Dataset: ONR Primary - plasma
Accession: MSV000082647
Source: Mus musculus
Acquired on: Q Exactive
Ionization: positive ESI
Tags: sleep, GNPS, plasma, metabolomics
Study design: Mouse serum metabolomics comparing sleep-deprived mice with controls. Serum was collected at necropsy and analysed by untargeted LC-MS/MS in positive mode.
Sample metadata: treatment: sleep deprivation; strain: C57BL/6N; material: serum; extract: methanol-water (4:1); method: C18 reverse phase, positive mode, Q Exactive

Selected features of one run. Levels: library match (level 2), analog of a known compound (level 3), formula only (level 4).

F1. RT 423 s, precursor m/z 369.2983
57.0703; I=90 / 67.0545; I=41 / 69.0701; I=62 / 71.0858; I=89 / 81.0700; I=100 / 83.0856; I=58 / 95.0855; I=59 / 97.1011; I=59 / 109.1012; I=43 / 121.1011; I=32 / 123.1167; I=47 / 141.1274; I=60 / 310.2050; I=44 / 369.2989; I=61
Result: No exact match. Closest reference: MG 18:1 ([M+H-H2O]+ 339.2894), shifted by +30.0106 (+CH2O). That gives C22H41O4+. The link is tentative.
Assigned peaks: 57.0703 C4H9+; 67.0545 C5H7+; 69.0701 C5H9+; 71.0858 C5H11+; 81.0700 C6H9+; 83.0856 C6H11+; 95.0855 C7H11+; 97.1011 C7H13+; 109.1012 C8H13+; 121.1011 C9H13+; 123.1167 C9H15+; 141.1274 C9H17O+; 369.2989 precursor

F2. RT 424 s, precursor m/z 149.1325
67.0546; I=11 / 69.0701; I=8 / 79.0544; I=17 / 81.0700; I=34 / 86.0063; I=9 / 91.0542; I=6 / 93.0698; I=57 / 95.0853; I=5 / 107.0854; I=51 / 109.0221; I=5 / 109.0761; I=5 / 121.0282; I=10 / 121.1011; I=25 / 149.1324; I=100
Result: The ion is C11H17+. May be an in-source fragment. Estimated probability 1.00.
Assigned peaks: 67.0546 C5H7+ (loss of C6H10); 69.0701 C5H9+ (loss of C6H8); 79.0544 C6H7+ (loss of C5H10); 81.0700 C6H9+ (loss of C5H8); 91.0542 C7H7+ (loss of C4H10); 93.0698 C7H9+ (loss of C4H8); 95.0853 C7H11+ (loss of C4H6); 107.0854 C8H11+ (loss of C3H6); 121.1011 C9H13+ (loss of C2H4); 149.1324 precursor

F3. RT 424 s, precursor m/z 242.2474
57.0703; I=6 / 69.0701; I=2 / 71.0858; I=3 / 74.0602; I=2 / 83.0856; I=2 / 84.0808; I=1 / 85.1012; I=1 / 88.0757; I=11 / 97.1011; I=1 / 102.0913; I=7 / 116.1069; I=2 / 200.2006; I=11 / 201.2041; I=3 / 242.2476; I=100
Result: C15H32NO+; most likely C15H31NO as [M+H]+. No structure assigned. Likely class: Fatty Acyls. Estimated probability 0.99.
Assigned peaks: 57.0703 C4H9+; 69.0701 C5H9+; 71.0858 C5H11+; 74.0602 C3H8NO+; 83.0856 C6H11+; 84.0808 C5H10N+; 85.1012 C6H13+; 88.0757 C4H10NO+; 97.1011 C7H13+; 102.0913 C5H12NO+; 116.1069 C6H14NO+; 200.2006 C12H26NO+ (loss of C3H6); 242.2476 precursor

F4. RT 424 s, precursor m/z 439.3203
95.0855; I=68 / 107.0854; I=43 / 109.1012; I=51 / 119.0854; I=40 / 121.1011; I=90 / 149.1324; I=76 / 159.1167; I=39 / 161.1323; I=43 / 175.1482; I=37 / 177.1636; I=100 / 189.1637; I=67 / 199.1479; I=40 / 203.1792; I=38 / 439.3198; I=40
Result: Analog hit: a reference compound | CC(=CCCC(C)C1CCC2(C)C3=CCC4C(C)(C)C(=O)CCC4(C)C3CCC12C)C(=O)O | [M+H-H2O]+ | delta +1.9793 | +O -CH2. Ion formula C29H43O3+. The scaffold is a hypothesis.
Assigned peaks: 95.0855 C7H11+; 107.0854 C8H11+; 109.1012 C8H13+; 119.0854 C9H11+; 121.1011 C9H13+; 149.1324 C11H17+; 159.1167 C12H15+; 161.1323 C12H17+; 175.1482 C13H19+; 189.1637 C14H21+; 203.1792 C15H23+; 439.3198 precursor

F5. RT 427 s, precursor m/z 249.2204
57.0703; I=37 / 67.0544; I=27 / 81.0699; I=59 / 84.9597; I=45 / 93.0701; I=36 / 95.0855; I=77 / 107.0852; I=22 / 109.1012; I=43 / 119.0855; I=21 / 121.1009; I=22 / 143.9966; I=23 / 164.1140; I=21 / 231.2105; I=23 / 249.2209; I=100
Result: The ion is C17H29O+. Estimated probability 0.99.
Assigned peaks: 57.0703 C4H9+; 67.0544 C5H7+; 81.0699 C6H9+; 93.0701 C7H9+; 95.0855 C7H11+; 107.0852 C8H11+; 109.1012 C8H13+; 119.0855 C9H11+; 121.1009 C9H13+; 231.2105 C17H27+ (loss of H2O); 249.2209 precursor

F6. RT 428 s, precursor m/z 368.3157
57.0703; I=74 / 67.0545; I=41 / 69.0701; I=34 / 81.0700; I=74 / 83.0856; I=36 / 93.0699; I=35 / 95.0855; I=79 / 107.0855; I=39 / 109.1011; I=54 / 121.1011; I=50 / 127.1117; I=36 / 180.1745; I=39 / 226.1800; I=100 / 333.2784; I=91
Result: C22H42NO3+; most likely C22H41NO3 as [M+H]+. No structure assigned. Estimated probability 0.76.
Assigned peaks: 57.0703 C4H9+; 67.0545 C5H7+; 69.0701 C5H9+; 81.0700 C6H9+; 83.0856 C6H11+; 93.0699 C7H9+; 95.0855 C7H11+; 107.0855 C8H11+; 109.1011 C8H13+; 121.1011 C9H13+; 127.1117 C8H15O+; 180.1745 C12H22N+; 226.1800 C13H24NO2+; 333.2784 C22H37O2+ (loss of H2O + NH3)

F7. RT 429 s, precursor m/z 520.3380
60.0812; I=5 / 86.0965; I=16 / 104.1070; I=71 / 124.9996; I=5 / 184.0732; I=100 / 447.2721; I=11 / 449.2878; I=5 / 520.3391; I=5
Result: [M+H]+ of LPC 18:2, C26H50NO7P (rule-based lipid annotation).
Assigned peaks: 60.0812 C3H10N+; 86.0965 C5H12N+; 104.1070 C5H14NO+; 124.9996 C2H6O4P+; 184.0732 C5H15NO4P+; 520.3391 precursor

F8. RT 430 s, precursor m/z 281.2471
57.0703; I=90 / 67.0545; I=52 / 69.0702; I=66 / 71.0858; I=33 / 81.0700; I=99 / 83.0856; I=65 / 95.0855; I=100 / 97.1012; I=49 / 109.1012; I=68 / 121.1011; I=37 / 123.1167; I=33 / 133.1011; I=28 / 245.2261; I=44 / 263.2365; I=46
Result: The ion is C18H33O2+. Likely class: Fatty Acyls. Estimated probability 1.00.
Assigned peaks: 57.0703 C4H9+; 67.0545 C5H7+; 69.0702 C5H9+; 71.0858 C5H11+; 81.0700 C6H9+; 83.0856 C6H11+; 95.0855 C7H11+; 97.1012 C7H13+; 109.1012 C8H13+; 121.1011 C9H13+; 123.1167 C9H15+; 133.1011 C10H13+; 245.2261 C18H29+ (loss of 2 H2O); 263.2365 C18H31O+ (loss of H2O)

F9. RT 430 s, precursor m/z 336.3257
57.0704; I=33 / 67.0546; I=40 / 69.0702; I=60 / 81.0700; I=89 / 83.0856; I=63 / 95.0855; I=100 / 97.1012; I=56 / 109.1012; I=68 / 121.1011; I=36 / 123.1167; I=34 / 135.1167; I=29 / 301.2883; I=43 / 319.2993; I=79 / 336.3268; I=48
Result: C22H42NO+; most likely C22H41NO as [M+H]+. No structure assigned. Estimated probability 0.93.
Assigned peaks: 57.0704 C4H9+; 67.0546 C5H7+; 69.0702 C5H9+; 81.0700 C6H9+; 83.0856 C6H11+; 95.0855 C7H11+; 97.1012 C7H13+; 109.1012 C8H13+; 121.1011 C9H13+; 123.1167 C9H15+; 135.1167 C10H15+; 301.2883 C22H37+ (loss of H2O + NH3); 319.2993 C22H39O+ (loss of NH3); 336.3268 precursor

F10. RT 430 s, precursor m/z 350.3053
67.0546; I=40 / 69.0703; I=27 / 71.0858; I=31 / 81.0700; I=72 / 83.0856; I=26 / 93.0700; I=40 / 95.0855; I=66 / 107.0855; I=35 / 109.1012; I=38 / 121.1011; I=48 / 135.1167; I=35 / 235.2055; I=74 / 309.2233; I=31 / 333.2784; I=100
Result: The ion is C22H40NO2+. Estimated probability 1.00.
Assigned peaks: 67.0546 C5H7+; 69.0703 C5H9+; 71.0858 C5H11+; 81.0700 C6H9+; 83.0856 C6H11+; 93.0700 C7H9+; 95.0855 C7H11+; 107.0855 C8H11+; 109.1012 C8H13+; 121.1011 C9H13+; 135.1167 C10H15+; 235.2055 C16H27O+; 333.2784 C22H37O2+ (loss of NH3)

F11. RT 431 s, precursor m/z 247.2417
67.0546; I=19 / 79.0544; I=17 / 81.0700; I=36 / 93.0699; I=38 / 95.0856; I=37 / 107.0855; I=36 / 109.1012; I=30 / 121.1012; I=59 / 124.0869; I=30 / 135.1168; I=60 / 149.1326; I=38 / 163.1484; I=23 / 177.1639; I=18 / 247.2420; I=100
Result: The ion is C18H31+. Estimated probability 1.00.
Assigned peaks: 67.0546 C5H7+; 79.0544 C6H7+; 81.0700 C6H9+; 93.0699 C7H9+; 95.0856 C7H11+; 107.0855 C8H11+; 109.1012 C8H13+; 121.1012 C9H13+; 135.1168 C10H15+; 149.1326 C11H17+ (loss of C7H14); 163.1484 C12H19+ (loss of C6H12); 177.1639 C13H21+ (loss of C5H10); 247.2420 precursor

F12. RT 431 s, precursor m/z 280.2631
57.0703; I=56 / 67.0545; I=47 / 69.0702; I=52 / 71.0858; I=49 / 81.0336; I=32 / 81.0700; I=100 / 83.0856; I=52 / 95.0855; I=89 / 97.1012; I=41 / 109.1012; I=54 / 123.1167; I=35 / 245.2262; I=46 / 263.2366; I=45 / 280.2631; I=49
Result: The ion is C18H34NO+. Likely class: Fatty Acyls. Estimated probability 1.00.
Assigned peaks: 57.0703 C4H9+; 67.0545 C5H7+; 69.0702 C5H9+; 71.0858 C5H11+; 81.0336 C5H5O+; 81.0700 C6H9+; 83.0856 C6H11+; 95.0855 C7H11+; 97.1012 C7H13+; 109.1012 C8H13+; 123.1167 C9H15+; 245.2262 C18H29+ (loss of H2O + NH3); 263.2366 C18H31O+ (loss of NH3); 280.2631 precursor

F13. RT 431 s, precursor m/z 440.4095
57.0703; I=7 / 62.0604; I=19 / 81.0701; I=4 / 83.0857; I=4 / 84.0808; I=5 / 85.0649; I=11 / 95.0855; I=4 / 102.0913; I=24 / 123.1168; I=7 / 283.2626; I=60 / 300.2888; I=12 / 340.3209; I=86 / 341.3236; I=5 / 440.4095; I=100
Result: C27H54NO3+; most likely C27H53NO3 as [M+H]+. No structure assigned. Likely class: Fatty Acyls. Estimated probability 0.98.
Assigned peaks: 57.0703 C4H9+; 62.0604 C2H8NO+; 81.0701 C6H9+; 83.0857 C6H11+; 84.0808 C5H10N+; 85.0649 C5H9O+; 95.0855 C7H11+; 102.0913 C5H12NO+; 123.1168 C9H15+; 283.2626 C18H35O2+; 300.2888 C18H38NO2+; 340.3209 C21H42NO2+; 440.4095 precursor
Chance of each structure for C27H53NO3 [M+H]+: CCCCCCCCCCCCCCCC(=O)OCCN1C(C)(C)CC(O)CC1(C)C (in silico), p=0.20; other, p=0.80

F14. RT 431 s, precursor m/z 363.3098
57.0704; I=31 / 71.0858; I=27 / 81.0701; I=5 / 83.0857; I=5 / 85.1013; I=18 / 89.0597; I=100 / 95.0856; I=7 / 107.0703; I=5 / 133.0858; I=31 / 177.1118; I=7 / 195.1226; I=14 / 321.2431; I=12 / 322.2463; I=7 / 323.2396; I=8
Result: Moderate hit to 3,6,9,12-Tetraoxatetracosan-1-ol, CCCCCCCCCCCCOCCOCCOCCOCCO; C20H42O5 as [M+H]+. The formula is firmer than the structure. The spectrum does not place double bonds or branches.
Assigned peaks: 57.0704 C4H9+; 71.0858 C5H11+; 83.0857 C6H11+; 85.1013 C6H13+; 107.0703 C4H11O3+; 195.1226 C8H19O5+

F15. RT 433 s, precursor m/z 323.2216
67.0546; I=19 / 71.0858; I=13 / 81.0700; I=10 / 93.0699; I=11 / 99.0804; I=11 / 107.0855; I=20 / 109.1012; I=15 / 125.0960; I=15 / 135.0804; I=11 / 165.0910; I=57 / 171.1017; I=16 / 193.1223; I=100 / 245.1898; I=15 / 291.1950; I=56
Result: The ion is C19H31O4+. Estimated probability 1.00.
Assigned peaks: 67.0546 C5H7+; 71.0858 C5H11+; 81.0700 C6H9+; 93.0699 C7H9+; 99.0804 C6H11O+; 107.0855 C8H11+; 109.1012 C8H13+; 125.0960 C8H13O+; 135.0804 C9H11O+; 165.0910 C10H13O2+; 171.1017 C9H15O3+; 193.1223 C12H17O2+; 245.1898 C17H25O+ (loss of C2H6O3); 291.1950 C18H27O3+ (loss of CH4O)

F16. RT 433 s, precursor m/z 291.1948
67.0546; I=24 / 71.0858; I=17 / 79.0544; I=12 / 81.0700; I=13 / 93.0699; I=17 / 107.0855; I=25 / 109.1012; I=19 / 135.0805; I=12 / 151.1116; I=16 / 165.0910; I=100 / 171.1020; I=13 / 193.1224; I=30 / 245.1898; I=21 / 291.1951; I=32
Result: The ion is C18H27O3+. Estimated probability 0.98.
Assigned peaks: 67.0546 C5H7+; 71.0858 C5H11+; 79.0544 C6H7+; 81.0700 C6H9+; 93.0699 C7H9+; 107.0855 C8H11+; 109.1012 C8H13+; 135.0805 C9H11O+; 151.1116 C10H15O+; 165.0910 C10H13O2+; 171.1020 C9H15O3+; 193.1224 C12H17O2+ (loss of C6H10O); 245.1898 C17H25O+ (loss of CH2O2); 291.1951 precursor

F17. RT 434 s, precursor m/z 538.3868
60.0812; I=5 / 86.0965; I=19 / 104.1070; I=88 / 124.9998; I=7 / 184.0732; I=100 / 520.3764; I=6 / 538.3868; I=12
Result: LPC 19:0, C27H56NO7P, [M+H]+; lysophosphatidylcholine by its class-specific fragments. Branching and the place of the chain on the backbone are not determined.
Assigned peaks: 60.0812 C3H10N+; 86.0965 C5H12N+; 104.1070 C5H14NO+; 124.9998 C2H6O4P+; 184.0732 C5H15NO4P+; 520.3764 C27H55NO6P+ (loss of H2O); 538.3868 precursor

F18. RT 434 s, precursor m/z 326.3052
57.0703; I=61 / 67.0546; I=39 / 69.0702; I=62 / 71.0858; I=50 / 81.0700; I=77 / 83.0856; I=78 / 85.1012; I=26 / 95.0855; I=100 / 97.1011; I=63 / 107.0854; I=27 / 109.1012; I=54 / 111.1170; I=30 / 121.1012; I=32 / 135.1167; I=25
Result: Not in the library, but it fragments like FA 18:1 amide offset by +44.0262 = +C2H4O. That gives C20H39NO2 ([M+H]+). The scaffold is a hypothesis.
Assigned peaks: 57.0703 C4H9+; 67.0546 C5H7+; 69.0702 C5H9+; 71.0858 C5H11+; 81.0700 C6H9+; 83.0856 C6H11+; 85.1012 C6H13+; 95.0855 C7H11+; 97.1011 C7H13+; 107.0854 C8H11+; 109.1012 C8H13+; 111.1170 C8H15+; 121.1012 C9H13+; 135.1167 C10H15+

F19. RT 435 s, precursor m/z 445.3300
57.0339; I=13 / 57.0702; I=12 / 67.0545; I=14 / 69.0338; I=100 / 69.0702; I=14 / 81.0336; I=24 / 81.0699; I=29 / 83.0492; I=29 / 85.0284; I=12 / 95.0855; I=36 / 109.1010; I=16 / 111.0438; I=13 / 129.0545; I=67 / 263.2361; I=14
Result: Ion formula probably C28H45O4+. Estimated probability 0.80.
Assigned peaks: 57.0339 C3H5O+; 57.0702 C4H9+; 67.0545 C5H7+; 69.0338 C4H5O+; 69.0702 C5H9+; 81.0336 C5H5O+; 81.0699 C6H9+; 83.0492 C5H7O+; 85.0284 C4H5O2+; 95.0855 C7H11+; 109.1010 C8H13+; 111.0438 C6H7O2+; 129.0545 C6H9O3+; 263.2361 C18H31O+

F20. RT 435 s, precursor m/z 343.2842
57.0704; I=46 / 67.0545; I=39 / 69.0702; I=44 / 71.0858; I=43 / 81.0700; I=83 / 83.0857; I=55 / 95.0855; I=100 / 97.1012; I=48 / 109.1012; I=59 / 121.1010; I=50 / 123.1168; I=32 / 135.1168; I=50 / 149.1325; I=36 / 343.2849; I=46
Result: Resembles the [M+H-H2O]+ spectrum of 16-hydroxypalmitic acid (O=C(O)CCCCCCCCCCCCCCCO, m/z 255.2319); the precursor differs by +C4H8O2. That gives C20H39O4+. The scaffold is a hypothesis.
Assigned peaks: 57.0704 C4H9+; 67.0545 C5H7+; 69.0702 C5H9+; 71.0858 C5H11+; 81.0700 C6H9+; 83.0857 C6H11+; 95.0855 C7H11+; 97.1012 C7H13+; 109.1012 C8H13+; 121.1010 C9H13+; 123.1168 C9H15+; 135.1168 C10H15+; 149.1325 C11H17+; 343.2849 precursor

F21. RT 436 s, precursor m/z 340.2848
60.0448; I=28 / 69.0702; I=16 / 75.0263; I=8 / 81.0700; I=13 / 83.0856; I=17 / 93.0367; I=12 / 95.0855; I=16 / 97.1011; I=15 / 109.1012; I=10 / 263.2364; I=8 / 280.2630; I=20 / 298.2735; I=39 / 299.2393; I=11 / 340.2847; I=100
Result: C20H38NO3+; most likely C20H37NO3 as [M+H]+. No structure assigned. Likely class: Fatty Acyls. Estimated probability 0.79.
Assigned peaks: 60.0448 C2H6NO+; 69.0702 C5H9+; 81.0700 C6H9+; 83.0856 C6H11+; 95.0855 C7H11+; 97.1011 C7H13+; 109.1012 C8H13+; 263.2364 C18H31O+ (loss of C2H7NO2); 280.2630 C18H34NO+ (loss of C2H4O2); 298.2735 C18H36NO2+ (loss of C2H2O); 340.2847 precursor

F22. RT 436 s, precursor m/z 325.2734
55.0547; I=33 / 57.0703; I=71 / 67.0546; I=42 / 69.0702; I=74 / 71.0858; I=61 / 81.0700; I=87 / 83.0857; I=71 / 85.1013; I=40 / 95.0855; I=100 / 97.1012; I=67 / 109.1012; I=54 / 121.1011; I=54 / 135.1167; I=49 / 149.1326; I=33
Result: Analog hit: 16-hydroxypalmitic acid | O=C(O)CCCCCCCCCCCCCCCO | [M+H-H2O]+ | delta +70.0419 | +C4H6O. Ion formula C20H37O3+. The formula is firmer than the structure.
Assigned peaks: 55.0547 C4H7+; 57.0703 C4H9+; 67.0546 C5H7+; 69.0702 C5H9+; 71.0858 C5H11+; 81.0700 C6H9+; 83.0857 C6H11+; 85.1013 C6H13+; 95.0855 C7H11+; 97.1012 C7H13+; 109.1012 C8H13+; 121.1011 C9H13+; 135.1167 C10H15+; 149.1326 C11H17+

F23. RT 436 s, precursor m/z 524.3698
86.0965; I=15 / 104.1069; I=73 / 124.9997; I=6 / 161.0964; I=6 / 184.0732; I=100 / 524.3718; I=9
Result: LPC 18:0, C26H54NO7P, [M+H]+; lysophosphatidylcholine by its class-specific fragments.
Assigned peaks: 86.0965 C5H12N+; 104.1069 C5H14NO+; 124.9997 C2H6O4P+; 161.0964 C11H13O+; 184.0732 C5H15NO4P+; 524.3718 precursor

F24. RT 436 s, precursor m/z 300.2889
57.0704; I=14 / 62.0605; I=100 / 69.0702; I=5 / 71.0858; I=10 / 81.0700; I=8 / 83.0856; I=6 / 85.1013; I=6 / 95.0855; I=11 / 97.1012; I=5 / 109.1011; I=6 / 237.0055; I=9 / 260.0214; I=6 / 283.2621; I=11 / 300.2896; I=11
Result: [M+H]+ of Palmitoylethanolamide (C18H37NO2); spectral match. CCCCCCCCCCCCCCCC(=O)NCCO Chain, branch and double-bond positions are not determined. Compound class: Carboximidic acids and derivatives.
Assigned peaks: 57.0704 C4H9+; 62.0605 C2H8NO+; 69.0702 C5H9+; 71.0858 C5H11+; 81.0700 C6H9+; 83.0856 C6H11+; 85.1013 C6H13+; 95.0855 C7H11+; 97.1012 C7H13+; 109.1011 C8H13+; 283.2621 C18H35O2+ (loss of NH3); 300.2896 precursor

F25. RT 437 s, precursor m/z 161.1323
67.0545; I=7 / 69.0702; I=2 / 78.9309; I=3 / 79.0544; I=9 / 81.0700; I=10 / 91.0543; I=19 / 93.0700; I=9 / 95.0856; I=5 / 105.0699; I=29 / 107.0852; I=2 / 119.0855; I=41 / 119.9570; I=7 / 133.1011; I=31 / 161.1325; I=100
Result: The ion is C12H17+. May be an in-source fragment. Estimated probability 0.99.
Assigned peaks: 67.0545 C5H7+ (loss of C7H10); 69.0702 C5H9+ (loss of C7H8); 79.0544 C6H7+ (loss of C6H10); 81.0700 C6H9+ (loss of C6H8); 91.0543 C7H7+ (loss of C5H10); 93.0700 C7H9+ (loss of C5H8); 95.0856 C7H11+ (loss of C5H6); 105.0699 C8H9+ (loss of C4H8); 107.0852 C8H11+ (loss of C4H6); 119.0855 C9H11+ (loss of C3H6); 133.1011 C10H13+ (loss of C2H4); 161.1325 precursor

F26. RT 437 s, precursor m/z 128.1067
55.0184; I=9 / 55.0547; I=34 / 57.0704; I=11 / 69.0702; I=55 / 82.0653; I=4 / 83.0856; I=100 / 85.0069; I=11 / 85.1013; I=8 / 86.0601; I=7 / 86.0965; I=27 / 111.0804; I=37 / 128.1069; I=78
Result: The ion is C7H14NO+. Estimated probability 1.00.
Assigned peaks: 55.0184 C3H3O+ (loss of C4H11N); 55.0547 C4H7+ (loss of C3H7NO); 57.0704 C4H9+ (loss of C3H5NO); 69.0702 C5H9+ (loss of C2H5NO); 82.0653 C5H8N+ (loss of C2H6O); 83.0856 C6H11+ (loss of CH3NO); 85.1013 C6H13+ (loss of HNCO); 86.0601 C4H8NO+ (loss of C3H6); 86.0965 C5H12N+ (loss of C2H2O); 111.0804 C7H11O+ (loss of NH3); 128.1069 precursor

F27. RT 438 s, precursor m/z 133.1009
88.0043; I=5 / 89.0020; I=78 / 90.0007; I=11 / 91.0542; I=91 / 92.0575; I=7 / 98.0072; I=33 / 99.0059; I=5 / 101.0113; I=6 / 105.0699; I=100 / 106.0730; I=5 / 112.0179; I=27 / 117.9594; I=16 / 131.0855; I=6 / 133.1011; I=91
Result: The ion is C10H13+. Estimated probability 1.00.
Assigned peaks: 91.0542 C7H7+ (loss of C3H6); 105.0699 C8H9+ (loss of C2H4); 133.1011 precursor

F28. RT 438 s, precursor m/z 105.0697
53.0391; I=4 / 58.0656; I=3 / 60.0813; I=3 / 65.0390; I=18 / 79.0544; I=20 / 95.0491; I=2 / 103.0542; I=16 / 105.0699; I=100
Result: The ion is C8H9+. Estimated probability 1.00.
Assigned peaks: 53.0391 C4H5+ (loss of C4H4); 65.0390 C5H5+ (loss of C3H4); 79.0544 C6H7+ (loss of C2H2); 105.0699 precursor

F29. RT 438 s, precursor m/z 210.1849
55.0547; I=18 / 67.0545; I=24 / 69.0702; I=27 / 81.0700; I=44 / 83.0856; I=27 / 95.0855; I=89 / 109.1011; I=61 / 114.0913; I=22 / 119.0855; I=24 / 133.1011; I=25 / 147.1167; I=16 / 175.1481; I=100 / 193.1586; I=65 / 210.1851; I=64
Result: The ion is C13H24NO+. Estimated probability 0.96.
Assigned peaks: 55.0547 C4H7+; 67.0545 C5H7+; 69.0702 C5H9+; 81.0700 C6H9+; 83.0856 C6H11+; 95.0855 C7H11+; 109.1011 C8H13+; 114.0913 C6H12NO+ (loss of C7H12); 133.1011 C10H13+ (loss of C3H11NO); 147.1167 C11H15+ (loss of C2H9NO); 175.1481 C13H19+ (loss of H2O + NH3); 193.1586 C13H21O+ (loss of NH3); 210.1851 precursor

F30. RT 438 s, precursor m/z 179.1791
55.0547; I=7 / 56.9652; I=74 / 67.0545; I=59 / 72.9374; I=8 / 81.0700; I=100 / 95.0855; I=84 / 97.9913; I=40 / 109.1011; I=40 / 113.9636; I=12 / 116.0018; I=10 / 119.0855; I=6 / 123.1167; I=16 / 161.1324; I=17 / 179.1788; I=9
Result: The ion is C13H23+. Estimated probability 1.00.
Assigned peaks: 55.0547 C4H7+; 67.0545 C5H7+; 81.0700 C6H9+ (loss of C7H14); 95.0855 C7H11+ (loss of C6H12); 109.1011 C8H13+ (loss of C5H10); 123.1167 C9H15+ (loss of C4H8); 179.1788 precursor

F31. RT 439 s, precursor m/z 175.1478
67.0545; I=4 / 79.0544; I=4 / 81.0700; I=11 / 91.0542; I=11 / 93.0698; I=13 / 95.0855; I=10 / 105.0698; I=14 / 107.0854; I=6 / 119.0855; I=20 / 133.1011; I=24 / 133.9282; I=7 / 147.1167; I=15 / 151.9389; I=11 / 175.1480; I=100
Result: The ion is C13H19+. Estimated probability 1.00.
Assigned peaks: 67.0545 C5H7+; 79.0544 C6H7+ (loss of C7H12); 81.0700 C6H9+ (loss of C7H10); 91.0542 C7H7+ (loss of C6H12); 93.0698 C7H9+ (loss of C6H10); 95.0855 C7H11+ (loss of C6H8); 105.0698 C8H9+ (loss of C5H10); 107.0854 C8H11+ (loss of C5H8); 119.0855 C9H11+ (loss of C4H8); 133.1011 C10H13+ (loss of C3H6); 147.1167 C11H15+ (loss of C2H4); 175.1480 precursor
Chance of each structure for C13H20O [M+H-H2O]+: 2,5,5-trimethyl-1,3,6,7-tetrahydronaphthalen-2-ol, CC1(O)CC=C2C(=CCCC2(C)C)C1, p=0.12; CC1=CC2=CC(O)CC(C)(C)C2CC1 (in silico), p=0.03; other, p=0.85

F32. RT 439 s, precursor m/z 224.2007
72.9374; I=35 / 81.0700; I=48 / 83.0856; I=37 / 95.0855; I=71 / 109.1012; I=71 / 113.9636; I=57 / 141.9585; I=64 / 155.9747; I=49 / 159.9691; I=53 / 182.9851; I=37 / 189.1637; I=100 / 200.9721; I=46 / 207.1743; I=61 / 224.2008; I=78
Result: The ion is C14H26NO+. Estimated probability 0.98.
Assigned peaks: 81.0700 C6H9+; 83.0856 C6H11+; 95.0855 C7H11+; 109.1012 C8H13+; 189.1637 C14H21+ (loss of H2O + NH3); 207.1743 C14H23O+ (loss of NH3); 224.2008 precursor

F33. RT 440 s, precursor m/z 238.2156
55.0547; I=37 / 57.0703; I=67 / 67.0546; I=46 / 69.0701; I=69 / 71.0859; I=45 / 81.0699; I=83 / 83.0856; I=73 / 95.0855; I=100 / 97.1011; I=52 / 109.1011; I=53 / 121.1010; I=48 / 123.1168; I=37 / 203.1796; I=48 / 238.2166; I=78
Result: The ion is C15H28NO+. Estimated probability 0.97.
Assigned peaks: 55.0547 C4H7+; 57.0703 C4H9+; 67.0546 C5H7+; 69.0701 C5H9+; 71.0859 C5H11+; 81.0699 C6H9+; 83.0856 C6H11+; 95.0855 C7H11+; 97.1011 C7H13+; 109.1011 C8H13+; 121.1010 C9H13+; 123.1168 C9H15+; 203.1796 C15H23+ (loss of H2O + NH3); 238.2166 precursor
